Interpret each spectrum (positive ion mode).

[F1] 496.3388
86.097 -> I=23 (C5H12N+)
104.107 -> I=59 (C5H14NO+)
105.110 -> I=3
125.000 -> I=20 (C2H6O4P+)
166.063 -> I=7 (C5H13NO3P+)
184.073 -> I=94 (C5H15NO4P+)
185.076 -> I=7
313.273 -> I=5 (C19H37O3+)
478.329 -> I=4 (C24H49NO6P+)
496.339 -> I=100 (C24H51NO7P+ (precursor))
Interpretation: [M+H]+ of LPC 16:0, C24H50NO7P (rule-based lipid annotation). Elutes at 12.8 min.

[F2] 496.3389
86.097 -> I=19 (C5H12N+)
98.096 -> I=7 (C6H12N+)
104.107 -> I=56 (C5H14NO+)
105.111 -> I=3
116.107 -> I=15 (C6H14NO+)
124.999 -> I=15 (C2H6O4P+)
166.063 -> I=3
184.073 -> I=100 (C5H15NO4P+)
185.076 -> I=4
236.149 -> I=5
313.273 -> I=3
494.358 -> I=9
496.338 -> I=66 (C24H51NO7P+ (precursor))
Interpretation: Lipid: LPC 16:0 (C24H50NO7P, [M+H]+). The spectrum gives chain length, not branching or attachment site. Elutes at 13.1 min.

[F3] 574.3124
67.055 -> I=4
79.054 -> I=9 (C6H7+)
81.070 -> I=10 (C6H9+)
91.054 -> I=9 (C7H7+)
93.070 -> I=14 (C7H9+)
95.086 -> I=14 (C7H11+)
98.985 -> I=4 (H4O4P+)
105.070 -> I=7 (C8H9+)
107.085 -> I=7 (C8H11+)
109.101 -> I=3
119.085 -> I=9 (C9H11+)
121.100 -> I=7 (C9H13+)
133.101 -> I=6 (C10H13+)
184.072 -> I=5
389.304 -> I=100 (C25H41O3+)
390.307 -> I=25
391.312 -> I=6
574.311 -> I=7 (C28H49NO9P+ (precursor))
Interpretation: Ion formula C28H49NO9P+; adduct and structure open. Class: Glycerophospholipids. Elutes at 12.7 min.

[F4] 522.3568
86.096 -> I=16 (C5H12N+)
104.107 -> I=45 (C5H14NO+)
125.000 -> I=9 (C2H6O4P+)
184.073 -> I=100 (C5H15NO4P+)
185.076 -> I=5
236.148 -> I=29
252.063 -> I=4
520.313 -> I=4
522.355 -> I=47 (C26H53NO7P+ (precursor))
Interpretation: LPC 18:1, C26H52NO7P, [M+H]+; lysophosphatidylcholine by its class-specific fragments. The chain is known only by its carbons and double bonds. Elutes at 13.0 min.

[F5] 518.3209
86.097 -> I=17 (C5H12N+)
104.107 -> I=87 (C5H14NO+)
105.109 -> I=4
146.981 -> I=28 (C2H5NaO4P+)
313.273 -> I=21 (C19H37O3+)
314.278 -> I=4
459.248 -> I=26 (C21H41NaO7P+)
460.251 -> I=6
518.320 -> I=100
Interpretation: C24H50NO7P, seen as [M+Na]+: LPC 16:0. The spectrum gives chain length, not branching or attachment site. Class: lysophosphatidylcholine. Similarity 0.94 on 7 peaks. Elutes at 12.8 min.

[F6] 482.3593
86.097 -> I=26 (C5H12N+)
104.107 -> I=100 (C5H14NO+)
105.110 -> I=5
125.000 -> I=27 (C2H6O4P+)
166.063 -> I=7 (C5H13NO3P+)
184.073 -> I=50 (C5H15NO4P+)
310.311 -> I=12
482.360 -> I=63 (C24H53NO6P+ (precursor))
Interpretation: Lipid LPC O-16:0 (C24H52NO6P, [M+H]+), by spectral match. (ether lysophosphatidylcholine). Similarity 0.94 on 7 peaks. Elutes at 12.9 min.

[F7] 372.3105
85.028 -> I=100 (C4H5O2+)
86.033 -> I=4
144.102 -> I=4
372.310 -> I=55 (C21H42NO4+ (precursor))
Interpretation: Ion formula C21H42NO4+; adduct and structure open. Class: Fatty Acyls. Elutes at 12.6 min.

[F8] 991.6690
104.107 -> I=67 (C5H14NO+)
105.110 -> I=3
184.073 -> I=100 (C5H15NO4P+)
185.076 -> I=6
478.330 -> I=8
496.340 -> I=88 (C24H51NO7P+)
497.344 -> I=23
498.347 -> I=3
991.669 -> I=71 (C48H101N2O14P2+ (precursor))
Interpretation: Ion formula C48H101N2O14P2+; adduct and structure open. Class: Glycerophospholipids. Elutes at 12.7 min.

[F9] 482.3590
86.097 -> I=28 (C5H12N+)
104.107 -> I=100 (C5H14NO+)
105.110 -> I=6
125.000 -> I=30 (C2H6O4P+)
166.063 -> I=9 (C5H13NO3P+)
184.073 -> I=54 (C5H15NO4P+)
310.310 -> I=3
482.359 -> I=86 (C24H53NO6P+ (precursor))
Interpretation: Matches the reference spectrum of LPC O-16:0: C24H52NO6P, ion [M+H]+. Branching and the place of the chain on the backbone are not determined. Class: ether lysophosphatidylcholine. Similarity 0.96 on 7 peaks. Elutes at 12.9 min.

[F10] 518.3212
86.097 -> I=13 (C5H12N+)
104.107 -> I=90 (C5H14NO+)
105.110 -> I=5
146.982 -> I=28 (C2H5NaO4P+)
313.273 -> I=17 (C19H37O3+)
314.276 -> I=3
459.248 -> I=27 (C21H41NaO7P+)
460.252 -> I=6
518.320 -> I=100 (C24H50NNaO7P+ (precursor))
Interpretation: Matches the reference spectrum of LPC 16:0: C24H50NO7P, ion [M+Na]+. Branching and the place of the chain on the backbone are not determined. Class: lysophosphatidylcholine. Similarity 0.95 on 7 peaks. Elutes at 12.8 min.

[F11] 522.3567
86.096 -> I=17 (C5H12N+)
104.107 -> I=48 (C5H14NO+)
105.111 -> I=3
125.000 -> I=10 (C2H6O4P+)
184.073 -> I=100 (C5H15NO4P+)
185.076 -> I=6
236.149 -> I=22
520.318 -> I=7
522.357 -> I=58 (C26H53NO7P+ (precursor))
Interpretation: LPC 18:1, C26H52NO7P, [M+H]+; lysophosphatidylcholine by its class-specific fragments. Elutes at 13.1 min.

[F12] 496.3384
86.097 -> I=20 (C5H12N+)
98.096 -> I=5 (C6H12N+)
104.107 -> I=54 (C5H14NO+)
105.110 -> I=3
116.107 -> I=8 (C6H14NO+)
124.999 -> I=14 (C2H6O4P+)
166.062 -> I=4
184.073 -> I=100 (C5H15NO4P+)
185.076 -> I=5
236.149 -> I=4
494.358 -> I=5
496.338 -> I=66 (C24H51NO7P+ (precursor))
Interpretation: [M+H]+ of LPC 16:0, C24H50NO7P (rule-based lipid annotation). Elutes at 13.1 min.

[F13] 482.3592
86.097 -> I=24 (C5H12N+)
98.984 -> I=3 (H4O4P+)
104.107 -> I=80 (C5H14NO+)
105.110 -> I=6
125.000 -> I=30 (C2H6O4P+)
166.062 -> I=11 (C5H13NO3P+)
184.073 -> I=49 (C5H15NO4P+)
185.076 -> I=3
482.361 -> I=100 (C24H53NO6P+ (precursor))
Interpretation: [M+H]+ of LPC O-16:0, C24H52NO6P; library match, given at the level the spectrum supports. The spectrum gives chain length, not branching or attachment site. Belongs to ether lysophosphatidylcholine. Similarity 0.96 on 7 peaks. Elutes at 13.1 min.

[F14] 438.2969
84.081 -> I=6 (C5H10N+)
98.984 -> I=7 (H4O4P+)
155.009 -> I=11
266.284 -> I=75 (C18H36N+)
267.287 -> I=14
284.294 -> I=20 (C18H38NO+)
285.298 -> I=5
397.272 -> I=5
420.290 -> I=8
438.298 -> I=100 (C21H45NO6P+ (precursor))
Interpretation: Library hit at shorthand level: LPE O-16:1 | C21H44NO6P | [M+H]+. (ether lysophosphatidylethanolamine). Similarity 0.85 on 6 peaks. Elutes at 12.9 min.

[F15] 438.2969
84.081 -> I=10 (C5H10N+)
97.101 -> I=3 (C7H13+)
98.985 -> I=7 (H4O4P+)
142.026 -> I=3 (C2H9NO4P+)
155.010 -> I=8 (C3H8O5P+)
198.053 -> I=3 (C5H13NO5P+)
266.284 -> I=77 (C18H36N+)
267.288 -> I=16
284.294 -> I=21 (C18H38NO+)
285.296 -> I=5
395.254 -> I=3
397.270 -> I=4
420.287 -> I=7 (C21H43NO5P+)
438.297 -> I=100 (C21H45NO6P+ (precursor))
Interpretation: [M+H]+ of C21H44NO6P. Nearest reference: LPE O-16:1; the fit is partial. Belongs to ether lysophosphatidylethanolamine. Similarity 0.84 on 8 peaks. Elutes at 12.9 min.

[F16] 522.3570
86.096 -> I=10 (C5H12N+)
104.107 -> I=37 (C5H14NO+)
125.000 -> I=8 (C2H6O4P+)
184.073 -> I=100 (C5H15NO4P+)
185.075 -> I=5
236.149 -> I=27
262.251 -> I=3
522.355 -> I=51 (C26H53NO7P+ (precursor))
Interpretation: Fragments are those of a lysophosphatidylcholine. Mass fits LPC 18:1, C26H52NO7P, as [M+H]+. The chain is known only by its carbons and double bonds. Elutes at 13.0 min.

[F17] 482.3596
86.096 -> I=25 (C5H12N+)
98.984 -> I=3 (H4O4P+)
104.107 -> I=79 (C5H14NO+)
105.110 -> I=7
125.000 -> I=29 (C2H6O4P+)
166.062 -> I=11 (C5H13NO3P+)
184.073 -> I=48 (C5H15NO4P+)
185.076 -> I=3
482.360 -> I=100 (C24H53NO6P+ (precursor))
Interpretation: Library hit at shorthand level: LPC O-16:0 | C24H52NO6P | [M+H]+. The spectrum gives chain length, not branching or attachment site. (ether lysophosphatidylcholine). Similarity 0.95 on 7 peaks. Elutes at 13.1 min.

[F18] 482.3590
86.097 -> I=23 (C5H12N+)
104.107 -> I=100 (C5H14NO+)
105.110 -> I=4
125.000 -> I=24 (C2H6O4P+)
166.063 -> I=6 (C5H13NO3P+)
168.078 -> I=6
184.073 -> I=46 (C5H15NO4P+)
310.310 -> I=41
311.314 -> I=8
339.289 -> I=3
482.360 -> I=81 (C24H53NO6P+ (precursor))
Interpretation: C24H52NO6P, seen as [M+H]+: LPC O-16:0. Class: ether lysophosphatidylcholine. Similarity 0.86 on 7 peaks. Elutes at 12.9 min.

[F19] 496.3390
86.097 -> I=22 (C5H12N+)
104.107 -> I=57 (C5H14NO+)
105.110 -> I=4
125.000 -> I=19 (C2H6O4P+)
166.062 -> I=7 (C5H13NO3P+)
184.073 -> I=90 (C5H15NO4P+)
185.076 -> I=7
313.274 -> I=5 (C19H37O3+)
478.329 -> I=4 (C24H49NO6P+)
496.339 -> I=100 (C24H51NO7P+ (precursor))
Interpretation: Lipid: LPC 16:0 (C24H50NO7P, [M+H]+). Elutes at 12.8 min.

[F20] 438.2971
83.086 -> I=5 (C6H11+)
84.081 -> I=15 (C5H10N+)
97.101 -> I=3 (C7H13+)
98.985 -> I=9 (H4O4P+)
142.025 -> I=3
155.010 -> I=10 (C3H8O5P+)
198.054 -> I=3
266.284 -> I=89 (C18H36N+)
267.287 -> I=19
284.295 -> I=25 (C18H38NO+)
285.297 -> I=4
395.254 -> I=4
420.287 -> I=9 (C21H43NO5P+)
438.296 -> I=100 (C21H45NO6P+ (precursor))
Interpretation: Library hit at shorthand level: LPE O-16:1 | C21H44NO6P | [M+H]+. Class: ether lysophosphatidylethanolamine. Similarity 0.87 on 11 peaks. Elutes at 12.9 min.

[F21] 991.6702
104.107 -> I=70 (C5H14NO+)
105.110 -> I=4
184.073 -> I=96 (C5H15NO4P+)
185.077 -> I=5
478.330 -> I=10
496.340 -> I=100
497.344 -> I=27
498.346 -> I=4
991.671 -> I=74 (C48H101N2O14P2+ (precursor))
Interpretation: Ion formula C48H101N2O14P2+; adduct and structure open. Class: Glycerophospholipids. Elutes at 12.7 min.

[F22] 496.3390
86.097 -> I=21 (C5H12N+)
98.097 -> I=4
104.107 -> I=55 (C5H14NO+)
116.107 -> I=6 (C6H14NO+)
125.000 -> I=16 (C2H6O4P+)
166.062 -> I=5 (C5H13NO3P+)
184.073 -> I=100 (C5H15NO4P+)
185.077 -> I=5
236.149 -> I=4
313.273 -> I=3
496.338 -> I=49 (C24H51NO7P+ (precursor))
Interpretation: lysophosphatidylcholine; LPC 16:0; C24H50NO7P; [M+H]+. Branching and the place of the chain on the backbone are not determined. Elutes at 13.0 min.

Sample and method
Species: Orbicella faveolata
MS platform: impact II
Preparation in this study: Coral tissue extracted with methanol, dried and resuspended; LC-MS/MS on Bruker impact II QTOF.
Material: coral tissue extract
Time: Winter
Data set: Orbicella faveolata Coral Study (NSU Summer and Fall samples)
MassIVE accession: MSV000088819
